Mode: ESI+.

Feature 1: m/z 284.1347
85.028, 5878 C4H5O2+ (C6H17NO6 lost); 97.027, 1242; 105.054, 1857 C4H9O3+ (C6H13NO5 lost); 109.029, 635 C6H5O2+ (C4H17NO6 lost); 122.081, 531;
127.040, 2153 C6H7O3+ (C4H15NO5 lost); 136.070, 718; 145.050, 9999 C6H9O4+ (C4H13NO4 lost); 152.058, 1664; 163.060, 7577 C6H11O5+ (C4H11NO3 lost)
Interpretation: Ion C10H22NO8+, likely [M+NH4]+ of C10H18O8; structure open. Eluted at 0.4 min.

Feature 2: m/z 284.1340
85.028, 7392 C4H5O2+ (C6H17NO6 lost); 87.045, 751 C4H7O2+ (C6H15NO6 lost); 97.028, 1747 C5H5O2+ (C5H17NO6 lost); 122.081, 1712; 127.039, 3974 C6H7O3+ (C4H15NO5 lost);
136.072, 776; 145.050, 9999 C6H9O4+ (C4H13NO4 lost); 152.056, 2456 C4H10NO5+ (C6H12O3 lost); 163.061, 6103 C6H11O5+ (C4H11NO3 lost); 267.111, 1215
Interpretation: The ion is C10H22NO8+. Eluted at 0.5 min.

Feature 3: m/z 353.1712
148.076, 3108 C9H10NO+; 160.076, 9008 C10H10NO+ (C7H15NO5 lost); 161.077, 1160; 190.087, 2871 C11H12NO2+ (C6H13NO4 lost); 191.120, 783;
310.130, 2715 C15H20NO6+ (C2H5N lost); 322.131, 2861; 323.136, 677; 351.057, 808; 353.172, 9999 precursor
Interpretation: Ion C17H25N2O6+, likely [M+H]+ of C17H24N2O6; structure open. Eluted at 0.6 min.
Structure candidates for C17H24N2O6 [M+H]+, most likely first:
- CNCCc1c[nH]c2ccc(OC3OC(CO)C(O)C(O)C3O)cc12, p=48%
- something else, p=52%

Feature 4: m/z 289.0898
81.031, 118 C3H6NaO+; 127.037, 648 C4H8NaO3+ (C6H10O5 lost); 185.043, 749 C6H10NaO5+ (C4H8O3 lost); 200.086, 381; 202.088, 186;
203.054, 1770 C6H12NaO6+ (C4H6O2 lost); 204.056, 113; 230.117, 408; 272.130, 166; 289.090, 9999 precursor
Interpretation: Ion C10H18NaO8+, likely [M+Na]+ of C10H18O8; structure open. Class: Organooxygen compounds. Eluted at 0.6 min.
Structure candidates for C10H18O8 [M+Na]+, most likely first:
- CC(C)(OC1OC(CO)C(O)C(O)C1O)C(=O)O, p=46%
- CC(C)(O)C(=O)OC1OC(CO)C(O)C(O)C1O (in silico), p=4%
- something else, p=50%

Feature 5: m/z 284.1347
85.029, 6020 C4H5O2+ (C6H17NO6 lost); 91.039, 1015 C3H7O3+ (C7H15NO5 lost); 97.028, 2193 C5H5O2+ (C5H17NO6 lost); 105.055, 1211 C4H9O3+ (C6H13NO5 lost); 127.040, 3108;
145.050, 9999 C6H9O4+ (C4H13NO4 lost); 152.057, 5068; 163.060, 6323 C6H11O5+ (C4H11NO3 lost); 180.087, 1715 C6H14NO5+ (C4H8O3 lost); 267.109, 1182 C10H19O8+ (NH3 lost)
Interpretation: Ion C10H22NO8+, likely [M+NH4]+ of C10H18O8; structure open. Eluted at 0.6 min.

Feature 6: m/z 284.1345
85.028, 7890 C4H5O2+ (C6H17NO6 lost); 97.029, 1213 C5H5O2+ (C5H17NO6 lost); 105.055, 1205 C4H9O3+ (C6H13NO5 lost); 127.039, 3610 C6H7O3+ (C4H15NO5 lost); 145.050, 9999 C6H9O4+ (C4H13NO4 lost);
152.056, 5351 C4H10NO5+ (C6H12O3 lost); 163.061, 6747 C6H11O5+ (C4H11NO3 lost); 164.063, 784; 180.086, 877 C6H14NO5+ (C4H8O3 lost); 267.106, 1710
Interpretation: The ion is C10H22NO8+. Eluted at 0.6 min.

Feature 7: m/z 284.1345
85.029, 9408 C4H5O2+ (C6H17NO6 lost); 87.044, 1071 C4H7O2+ (C6H15NO6 lost); 91.039, 1030 C3H7O3+ (C7H15NO5 lost); 97.029, 2502 C5H5O2+ (C5H17NO6 lost); 105.055, 1717 C4H9O3+ (C6H13NO5 lost);
127.040, 4987; 145.050, 9999 C6H9O4+ (C4H13NO4 lost); 152.057, 5327; 163.061, 9862 C6H11O5+ (C4H11NO3 lost); 267.108, 1389 C10H19O8+ (NH3 lost)
Interpretation: Ion C10H22NO8+, likely [M+NH4]+ of C10H18O8; structure open. Eluted at 0.6 min.

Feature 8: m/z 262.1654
85.028, 3764 C4H5O2+ (C8H19NO3 lost); 145.049, 352 C6H9O4+ (C6H15NO lost); 177.054, 546; 185.089, 294; 191.043, 323;
199.054, 300; 199.087, 247; 219.032, 253; 243.140, 505; 262.166, 9999 precursor
Interpretation: Lipid: CAR 5:0;O (C12H23NO5, [M+H]+). Eluted at 0.7 min.

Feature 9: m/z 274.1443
144.081, 681 C10H10N+ (C6H10O3 lost); 172.076, 1433 C11H10NO+ (C5H10O2 lost); 173.078, 202; 202.086, 3874 C12H12NO2+ (C4H8O lost); 203.090, 566;
224.108, 321 C15H14NO+ (CH6O2 lost); 226.087, 741 C14H12NO2+ (C2H8O lost); 256.134, 2247 C16H18NO2+ (H2O lost); 257.136, 303; 274.145, 9999 precursor
Interpretation: Ion C16H20NO3+, likely [M+H]+ of C16H19NO3; structure open. Class: Quinolines and derivatives. Eluted at 0.8 min.
Structure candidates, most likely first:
- COc1c(CC2OC2(C)C)c(=O)n(C)c2ccccc12 as [M+H]+, p=14%
- Edulinine, COc1c(CC(O)C(C)(C)O)c(=O)n(C)c2ccccc12 as [M+H-H2O]+, p=11%
- Orijanone, COc1c(CC(=O)C(C)C)c(=O)n(C)c2ccccc12 as [M+H]+, p=11%
- COc1c2c(nc3c(C)cccc13)OC(C(C)(C)O)C2 as [M+H]+ (in silico), p=6%
- something else, p=58%

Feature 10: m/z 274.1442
144.081, 794 C10H10N+ (C6H10O3 lost); 172.076, 1418 C11H10NO+ (C5H10O2 lost); 202.086, 2854 C12H12NO2+ (C4H8O lost); 203.091, 356; 216.101, 213 C13H14NO2+ (C3H6O lost);
224.107, 341 C15H14NO+ (CH6O2 lost); 226.086, 645 C14H12NO2+ (C2H8O lost); 256.133, 2065 C16H18NO2+ (H2O lost); 257.136, 316; 274.145, 9999 precursor
Interpretation: Ion C16H20NO3+, likely [M+H]+ of C16H19NO3; structure open. Class: Quinolines and derivatives. Eluted at 0.9 min.
Structure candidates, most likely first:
- COc1c(CC2OC2(C)C)c(=O)n(C)c2ccccc12 as [M+H]+, p=14%
- Edulinine, COc1c(CC(O)C(C)(C)O)c(=O)n(C)c2ccccc12 as [M+H-H2O]+, p=11%
- Orijanone, COc1c(CC(=O)C(C)C)c(=O)n(C)c2ccccc12 as [M+H]+, p=11%
- COc1c2c(nc3c(C)cccc13)OC(C(C)(C)O)C2 as [M+H]+ (in silico), p=6%
- something else, p=58%

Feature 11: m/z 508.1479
122.028, 616 C3H8NO2S+; 123.045, 720 C7H7O2+; 149.056, 545; 177.056, 2331; 183.066, 4853 C9H11O4+;
188.071, 806 C11H10NO2+; 209.081, 553 C11H13O4+; 225.077, 9999 C11H13O5+; 226.080, 2356; 508.151, 443 precursor
Interpretation: The ion is C20H30NO12S+. Eluted at 0.9 min.

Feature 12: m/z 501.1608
146.063, 787; 147.045, 1913; 178.025, 738; 193.049, 9999 C10H9O4+; 194.053, 2021;
205.097, 1029; 337.062, 944; 345.025, 751; 355.101, 1610; 499.140, 763
Interpretation: Ion C22H29O13+, likely [M+H]+ of C22H28O13; structure open. Eluted at 1.0 min.

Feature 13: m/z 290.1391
144.082, 927 C10H10N+ (C6H10O4 lost); 172.077, 2477 C11H10NO+ (C5H10O3 lost); 200.071, 1328 C12H10NO2+ (C4H10O2 lost); 202.086, 2588 C12H12NO2+ (C4H8O2 lost); 203.094, 680 C12H13NO2+•;
216.102, 751 C13H14NO2+ (C3H6O2 lost); 230.119, 4326 C14H16NO2+ (C2H4O2 lost); 231.121, 934; 272.131, 2158; 290.140, 9999 precursor
Interpretation: Ion C16H20NO4+, likely [M+H]+ of C16H19NO4; structure open. Class: Quinolines and derivatives. Eluted at 1.1 min.

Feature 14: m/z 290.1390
144.080, 594; 172.075, 1617; 200.072, 1634 C12H10NO2+ (C4H10O2 lost); 202.086, 4401 C12H12NO2+ (C4H8O2 lost); 203.094, 462 C12H13NO2+•;
230.118, 4489 C14H16NO2+ (C2H4O2 lost); 232.094, 582; 260.126, 552; 272.128, 1842 C16H18NO3+ (H2O lost); 290.140, 9999 precursor
Interpretation: Ion C16H20NO4+, likely [M+H]+ of C16H19NO4; structure open. Eluted at 1.1 min.

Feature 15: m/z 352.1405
85.028, 554 C4H5O2+; 105.001, 263; 144.081, 286 C10H10N+; 144.102, 430 C7H14NO2+; 160.074, 271;
177.046, 263; 190.086, 5937 C11H12NO2+ (C6H10O5 lost); 191.090, 676; 192.065, 1141; 352.141, 9999 precursor
Interpretation: Ion C17H22NO7+, likely [M+H]+ of C17H21NO7; structure open. Eluted at 1.1 min.
Structure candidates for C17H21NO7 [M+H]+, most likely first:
- Cn1c(=O)cc(COC2OC(CO)C(O)C(O)C2O)c2ccccc21 (in silico), p=9%
- Cn1c(COC2OC(CO)C(O)C(O)C2O)cc(=O)c2ccccc21 (in silico), p=8%
- something else, p=83%

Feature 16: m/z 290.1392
144.080, 918 C10H10N+ (C6H10O4 lost); 172.075, 1095 C11H10NO+ (C5H10O3 lost); 173.080, 518; 188.072, 521 C11H10NO2+ (C5H10O2 lost); 200.069, 987;
202.087, 2505 C12H12NO2+ (C4H8O2 lost); 230.118, 4887 C14H16NO2+ (C2H4O2 lost); 231.123, 508; 272.129, 1532 C16H18NO3+ (H2O lost); 290.140, 9999 precursor
Interpretation: Ion C16H20NO4+, likely [M+H]+ of C16H19NO4; structure open. Class: Quinolines and derivatives. Eluted at 1.1 min.

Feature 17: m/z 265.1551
117.034, 673 C8H5O+ (C6H16N2O2 lost); 145.029, 3235 C9H5O2+ (C5H16N2O lost); 177.055, 9999 C10H9O3+ feruloyl acylium; 178.056, 743; 248.129, 754 C14H18NO3+ (NH3 lost);
265.156, 3867 precursor
Interpretation: [M+H]+ of C14H20N2O3: Feruloylputrescine, COc1cc(C=CC(=O)NCCCCN)ccc1O. Class: Cinnamic acids and derivatives. Eluted at 1.2 min.
Structure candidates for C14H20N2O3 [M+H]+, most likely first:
- Feruloylputrescine, COc1cc(C=CC(=O)NCCCCN)ccc1O, p=92%
- something else, p=8%

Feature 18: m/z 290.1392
144.082, 1058 C10H10N+ (C6H10O4 lost); 172.076, 1615 C11H10NO+ (C5H10O3 lost); 200.070, 1889 C12H10NO2+ (C4H10O2 lost); 202.087, 4040 C12H12NO2+ (C4H8O2 lost); 203.090, 848;
216.099, 503; 230.119, 5663 C14H16NO2+ (C2H4O2 lost); 231.122, 960; 272.129, 2232 C16H18NO3+ (H2O lost); 290.139, 9999 precursor
Interpretation: Ion C16H20NO4+, likely [M+H]+ of C16H19NO4; structure open. Class: Quinolines and derivatives. Eluted at 1.2 min.

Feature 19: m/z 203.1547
143.072, 334; 144.081, 9999 C10H10N+ (C3H9N lost); 145.084, 1128; 203.155, 5151 precursor
Interpretation: The ion is C13H19N2+. Eluted at 1.3 min.
Structure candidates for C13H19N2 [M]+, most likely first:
- N,N,N-trimethyltryptamine, C[N+](C)(C)CCc1c[nH]c2ccccc12, p=30%
- something else, p=70%

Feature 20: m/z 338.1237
131.107, 903 C7H15O2+; 134.059, 468; 147.044, 1316 C9H7O2+ (C7H13NO5 lost); 176.071, 9999 C10H10NO2+ (C6H10O5 lost); 177.074, 1066;
207.065, 496 C11H11O4+ (C5H9NO3 lost)
Interpretation: Ion C16H20NO7+, likely [M+H]+ of C16H19NO7; structure open. Eluted at 1.6 min.
Structure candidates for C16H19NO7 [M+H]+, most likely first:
- Cn1c(=O)cc(OC2OC(CO)C(O)C(O)C2O)c2ccccc21 (in silico), p=14%
- something else, p=86%

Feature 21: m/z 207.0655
119.047, 1722; 133.027, 911; 147.044, 3342 C9H7O2+ (C2H4O2 lost); 149.025, 608; 175.038, 6049 C10H7O3+ (CH4O lost);
176.046, 1208; 179.070, 810 C10H11O3+ (CO lost); 189.054, 2113 C11H9O3+ (H2O lost); 191.057, 979; 207.067, 9999 precursor
Interpretation: The ion is C11H11O4+. Eluted at 1.7 min.

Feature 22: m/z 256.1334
172.075, 259 C11H10NO+ (C5H8O lost); 176.071, 393 C10H10NO2+ (C6H8 lost); 202.088, 405; 209.082, 380; 224.108, 1317 C15H14NO+ (CH4O lost);
225.113, 284; 226.086, 3650 C14H12NO2+ (C2H6 lost); 227.089, 540; 241.108, 345; 256.134, 9999 precursor
Interpretation: The ion is C16H18NO2+. Class: Quinolines and derivatives. Eluted at 1.8 min.
Structure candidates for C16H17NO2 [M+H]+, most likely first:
- N-Methylschinifoline, C=C(C)C=Cc1c(OC)c2ccccc2n(C)c1=O, p=13%
- something else, p=87%

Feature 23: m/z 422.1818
176.073, 606; 188.071, 3325 C11H10NO2+; 199.098, 857 C10H15O4+; 210.092, 987 C14H12NO+; 212.069, 1799;
242.118, 9999 C15H16NO2+ (C6H12O6 lost); 243.122, 1365; 260.129, 4170; 261.132, 1079; 422.183, 9926 precursor
Interpretation: Ion C21H28NO8+, likely [M+H]+ of C21H27NO8; structure open. Class: Quinolines and derivatives. Eluted at 1.8 min.
Structure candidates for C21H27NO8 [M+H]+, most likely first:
- COc1c2c(nc3ccccc13)OC(C)(C)C(OC1OC(CO)C(O)C(O)C1O)C2 (in silico), p=12%
- something else, p=88%

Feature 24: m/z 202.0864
115.054, 236 C9H7+ (C3H5NO2 lost); 117.070, 222 C9H9+ (C3H3NO2 lost); 143.072, 290; 144.081, 4443 C10H10N+ (C2H2O2 lost); 145.084, 320;
160.076, 193 C10H10NO+ (C2H2O lost); 172.076, 4233 C11H10NO+ (CH2O lost); 173.080, 379; 174.091, 184 C11H12NO+ (CO lost); 202.087, 9999 precursor
Interpretation: The ion is C12H12NO2+. Eluted at 1.8 min.

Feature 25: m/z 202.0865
115.053, 179; 143.072, 214; 144.081, 2602 C10H10N+ (C2H2O2 lost); 145.084, 407; 160.076, 268 C10H10NO+ (C2H2O lost);
172.076, 3535 C11H10NO+ (CH2O lost); 173.079, 383; 174.089, 206; 186.055, 185 C11H8NO2+ (CH4 lost); 202.087, 9999 precursor
Interpretation: The ion is C12H12NO2+. Eluted at 1.8 min.

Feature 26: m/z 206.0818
118.065, 2037 C8H8N+ (C3H4O3 lost); 119.049, 2663 C8H7O+ (C3H5NO2 lost); 120.081, 8061 C8H10N+ (C3H2O3 lost); 146.057, 2466; 147.045, 4675 C9H7O2+ (C2H5NO lost);
149.063, 896; 164.047, 994; 175.039, 9999 C10H7O3+ (CH5N lost); 188.074, 4968; 206.081, 4489 precursor
Interpretation: The ion is C11H12NO3+. Possibly formed in the source. Eluted at 1.9 min.

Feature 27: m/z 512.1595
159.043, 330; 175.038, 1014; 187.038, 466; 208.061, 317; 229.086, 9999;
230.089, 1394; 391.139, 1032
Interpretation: No confident match or formula. Eluted at 2.0 min.

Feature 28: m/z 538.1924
124.076, 1189 C7H10NO+; 134.060, 1492 C8H8NO+; 152.070, 2895 C8H10NO2+; 170.081, 2208 C8H12NO3+; 175.038, 2912 C10H7O3+;
207.065, 8857 C11H11O4+; 213.076, 2119 C10H13O5+; 223.099, 2267 C15H13NO+•; 536.247, 1650; 538.195, 9999 precursor
Interpretation: The ion is C25H32NO12+. Eluted at 2.0 min.

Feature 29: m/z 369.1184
85.029, 1936 C4H5O2+; 91.054, 7226 C7H7+; 113.023, 1334 C5H5O3+; 175.040, 2485 C10H7O3+ (C7H14O6 lost); 193.086, 5102 C11H13O3+ (C6H8O6 lost);
203.070, 9999 C12H11O3+ (C5H10O6 lost); 204.074, 1354; 207.066, 5698 C11H11O4+ (C6H10O5 lost); 235.095, 2171; 369.118, 4831 precursor
Interpretation: The ion is C17H21O9+. Eluted at 2.0 min.

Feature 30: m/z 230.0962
100.023, 361; 127.033, 9999 C5H7N2S+ (C4H9NO2 lost); 128.035, 545; 129.027, 422; 171.022, 303 C6H7N2O2S+ (C3H9N lost);
186.107, 7748 C8H16N3S+ (CO2 lost); 187.109, 768; 230.096, 9735 precursor
Interpretation: Ergothioneine, C9H15N3O2S, [M+H]+, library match (level 2). SMILES C[N+](C)(C)C(Cc1c[nH]c(=S)[nH]1)C(=O)[O-]. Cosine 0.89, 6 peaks. Eluted at 2.1 min.

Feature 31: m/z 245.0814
147.045, 417 C9H7O2+ (C5H6O2 lost); 175.039, 2602 C10H7O3+ (C4H6O lost); 187.040, 911; 203.071, 9999 C12H11O3+ (C2H2O lost); 204.073, 1317;
245.081, 1949 precursor
Interpretation: The ion is C14H13O4+. Eluted at 2.1 min.

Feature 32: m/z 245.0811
147.044, 544 C9H7O2+ (C5H6O2 lost); 175.039, 2756 C10H7O3+ (C4H6O lost); 176.042, 339; 187.039, 885 C11H7O3+ (C3H6O lost); 203.071, 9999 C12H11O3+ (C2H2O lost);
204.073, 1411; 245.082, 1755 precursor
Interpretation: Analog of Khellactone (CC1(C)Oc2ccc3ccc(=O)oc3c2C(O)C1O); mass difference -18.0106, -H2O. That gives C14H13O4+. The formula is firmer than the structure. Eluted at 2.1 min.

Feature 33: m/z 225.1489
95.086, 2600 C7H11+ (C6H10O3 lost); 111.081, 1681 C7H11O+ (C6H10O2 lost); 121.101, 1169 C9H13+ (C4H8O3 lost); 123.080, 2639 C8H11O+ (C5H10O2 lost); 137.133, 1372 C10H17+ (C3H4O3 lost);
147.117, 1290 C11H15+ (C2H6O3 lost); 179.143, 5014 C12H19O+ (CH2O2 lost); 189.126, 1428; 207.138, 9999 C13H19O2+ (H2O lost); 225.149, 4394 precursor
Interpretation: The ion is C13H21O3+. Eluted at 2.2 min.

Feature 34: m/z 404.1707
105.034, 3327 C7H5O+; 127.039, 1066 C6H7O3+; 167.071, 1672 C9H11O3+; 175.040, 2702; 224.108, 9999 C15H14NO+ (C6H12O6 lost);
225.110, 1042; 227.069, 2929; 242.119, 4697; 245.081, 8744 C14H13O4+ (C7H13NO3 lost); 273.075, 1083 C15H13O5+ (C6H13NO2 lost)
Interpretation: Ion C21H26NO7+, likely [M+H]+ of C21H25NO7; structure open. Eluted at 2.3 min.
Structure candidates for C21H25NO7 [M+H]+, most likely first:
- O=C(NCC(OC1OC(CO)C(O)C(O)C1O)c1ccccc1)c1ccccc1, p=49%
- something else, p=51%

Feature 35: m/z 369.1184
119.049, 940 C8H7O+; 147.044, 1712 C9H7O2+; 173.120, 548; 175.039, 4155 C10H7O3+ (C7H14O6 lost); 203.070, 640 C12H11O3+ (C5H10O6 lost);
204.072, 797; 207.066, 9999 C11H11O4+ (C6H10O5 lost); 208.071, 1359; 367.103, 507; 369.118, 1460 precursor
Interpretation: Ion C17H21O9+, likely [M+H]+ of C17H20O9; structure open. Eluted at 2.3 min.

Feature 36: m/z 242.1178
77.039, 367; 91.057, 306; 105.033, 9999 C7H5O+ (C8H11NO lost); 173.061, 326; 175.039, 622;
203.070, 709; 224.107, 5375 C15H14NO+ (H2O lost); 225.111, 1045; 242.120, 566 precursor
Interpretation: The ion is C15H16NO2+. Class: Benzene and substituted derivatives. Possibly formed in the source. Eluted at 2.3 min.

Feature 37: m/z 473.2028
81.034, 1305 C5H5O+; 109.029, 958 C6H5O2+; 127.038, 9999 C6H7O3+; 207.138, 2927 C13H19O2+; 213.041, 2020;
225.151, 1948; 231.051, 2329 C9H11O7+; 455.192, 2629 C22H31O10+ (H2O lost); 456.194, 986; 473.203, 1443 precursor
Interpretation: The ion is C22H33O11+. Eluted at 2.6 min.

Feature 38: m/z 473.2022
81.034, 1553 C5H5O+; 85.028, 1615 C4H5O2+; 109.030, 1599; 127.039, 9999 C6H7O3+; 179.143, 1454 C12H19O+;
207.138, 2458 C13H19O2+; 213.039, 2510 C9H9O6+; 225.149, 2568 C13H21O3+; 231.050, 4270 C9H11O7+; 455.192, 4609 C22H31O10+ (H2O lost)
Interpretation: The ion is C22H33O11+. Eluted at 2.6 min.

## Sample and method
Organism: Citrus sinensis
MS platform: maXis 4G
Preparation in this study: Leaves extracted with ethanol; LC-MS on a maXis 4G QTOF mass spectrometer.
Material: leaf
Extract: ethanol
Method: maXis 4G LC-MS
Study: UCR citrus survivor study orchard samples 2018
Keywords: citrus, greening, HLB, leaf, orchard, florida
